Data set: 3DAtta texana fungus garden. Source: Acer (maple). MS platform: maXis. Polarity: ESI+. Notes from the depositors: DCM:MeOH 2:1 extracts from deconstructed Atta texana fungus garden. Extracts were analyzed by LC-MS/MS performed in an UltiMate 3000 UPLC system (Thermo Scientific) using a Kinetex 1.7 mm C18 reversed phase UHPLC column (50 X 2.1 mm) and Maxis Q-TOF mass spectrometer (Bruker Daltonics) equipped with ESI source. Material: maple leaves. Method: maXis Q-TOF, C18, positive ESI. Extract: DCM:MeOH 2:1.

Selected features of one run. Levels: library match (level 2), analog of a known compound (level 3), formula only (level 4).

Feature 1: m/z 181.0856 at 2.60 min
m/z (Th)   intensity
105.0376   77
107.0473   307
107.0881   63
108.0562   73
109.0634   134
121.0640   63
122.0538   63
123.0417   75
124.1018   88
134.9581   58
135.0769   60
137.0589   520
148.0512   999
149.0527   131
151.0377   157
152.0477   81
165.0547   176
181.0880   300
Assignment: C10H13O3+; most likely C10H12O3 as [M+H]+. No structure assigned. Confidence 0.92.

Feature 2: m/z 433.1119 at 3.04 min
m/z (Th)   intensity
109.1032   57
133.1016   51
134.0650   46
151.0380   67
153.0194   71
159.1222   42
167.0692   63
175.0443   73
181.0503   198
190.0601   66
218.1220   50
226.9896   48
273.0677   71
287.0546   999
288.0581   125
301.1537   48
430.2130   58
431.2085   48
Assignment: The ion is C21H21O10+. Likely class: Flavonoids. Possibly formed in the source. Confidence 0.99.

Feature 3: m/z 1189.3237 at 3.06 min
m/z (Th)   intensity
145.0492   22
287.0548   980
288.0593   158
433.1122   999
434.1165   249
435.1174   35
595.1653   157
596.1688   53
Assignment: The ion is C54H61O30+. Likely class: Flavonoids. Confidence 0.99.
Candidates for C27H30O15 [2M+H]+, with the chance of each: Kaempferol-3-O-glucoside-7-O-rhamnoside, CC1OC(Oc2cc(O)c3c(=O)c(OC4OC(CO)C(O)C(O)C4O)c(-c4ccc(O)cc4)oc3c2)C(O)C(O)C1O, p=30%; something else, p=70%

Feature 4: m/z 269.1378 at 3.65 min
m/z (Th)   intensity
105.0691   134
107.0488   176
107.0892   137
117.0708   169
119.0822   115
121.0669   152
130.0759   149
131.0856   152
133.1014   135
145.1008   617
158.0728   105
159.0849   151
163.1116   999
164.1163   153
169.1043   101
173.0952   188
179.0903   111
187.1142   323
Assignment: C14H21O5+; most likely C14H20O5 as [M+H]+. No structure assigned. Confidence 0.92.

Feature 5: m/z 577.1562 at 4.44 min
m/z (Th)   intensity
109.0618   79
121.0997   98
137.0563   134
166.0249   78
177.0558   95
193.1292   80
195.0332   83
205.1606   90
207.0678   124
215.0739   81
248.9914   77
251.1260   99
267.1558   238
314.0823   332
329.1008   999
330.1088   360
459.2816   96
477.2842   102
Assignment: The ion is C27H29O14+. Confidence 0.93.

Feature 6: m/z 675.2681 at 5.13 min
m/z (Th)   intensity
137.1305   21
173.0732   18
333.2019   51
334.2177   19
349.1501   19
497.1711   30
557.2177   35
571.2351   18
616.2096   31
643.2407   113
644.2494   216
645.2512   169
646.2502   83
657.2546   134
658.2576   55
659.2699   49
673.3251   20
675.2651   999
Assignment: Formula C34H33F3N8O4 ([M+H]+), rings plus double bonds: 21. No structure assigned.

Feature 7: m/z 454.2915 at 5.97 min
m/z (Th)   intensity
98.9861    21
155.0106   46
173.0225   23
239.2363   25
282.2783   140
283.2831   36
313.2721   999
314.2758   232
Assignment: lysophosphatidylethanolamine; LPE 16:0; C21H44NO7P; [M+H]+. The spectrum gives chain length, not branching or attachment site.

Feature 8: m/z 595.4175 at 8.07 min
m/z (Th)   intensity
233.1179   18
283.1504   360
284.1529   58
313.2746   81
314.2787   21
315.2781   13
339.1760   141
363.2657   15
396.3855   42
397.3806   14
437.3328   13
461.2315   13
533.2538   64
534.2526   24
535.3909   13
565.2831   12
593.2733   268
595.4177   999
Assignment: C32H60NaO8+; most likely C32H60O8 as [M+Na]+. No structure assigned. Confidence 0.91.

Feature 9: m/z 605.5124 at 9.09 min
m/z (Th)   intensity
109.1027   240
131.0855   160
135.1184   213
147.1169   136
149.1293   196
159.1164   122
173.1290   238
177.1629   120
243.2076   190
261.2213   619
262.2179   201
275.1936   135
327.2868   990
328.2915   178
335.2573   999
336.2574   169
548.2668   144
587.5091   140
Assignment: C38H69O5+; most likely C38H68O5 as [M+H]+. No structure assigned. Likely class: Glycerolipids. Confidence 0.93.

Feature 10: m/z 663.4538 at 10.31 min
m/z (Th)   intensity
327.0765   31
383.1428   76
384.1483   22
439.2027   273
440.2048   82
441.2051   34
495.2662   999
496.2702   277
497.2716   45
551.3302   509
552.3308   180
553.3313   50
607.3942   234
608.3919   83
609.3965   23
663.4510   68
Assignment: [M+H]+, C42H63O4P, CC(C)(C)c1ccc(OP(=O)(Oc2ccc(C(C)(C)C)cc2C(C)(C)C)Oc2ccc(C(C)(C)C)cc2C(C)(C)C)c(C(C)(C)C)c1, Tris(2,4-di-tert-butylphenyl)phosphate [level 2]. Class: Organic acids and derivatives > Organic phosphoric acids and derivatives.

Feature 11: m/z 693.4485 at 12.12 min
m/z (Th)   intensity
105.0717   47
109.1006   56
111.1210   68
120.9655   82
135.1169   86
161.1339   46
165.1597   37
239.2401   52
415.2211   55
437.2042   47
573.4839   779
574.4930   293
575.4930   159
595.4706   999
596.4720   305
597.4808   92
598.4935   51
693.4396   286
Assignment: Lipid PA 34:3 (C37H67O8P, [M+Na]+); chains and positions are not fixed. Confidence 0.92.
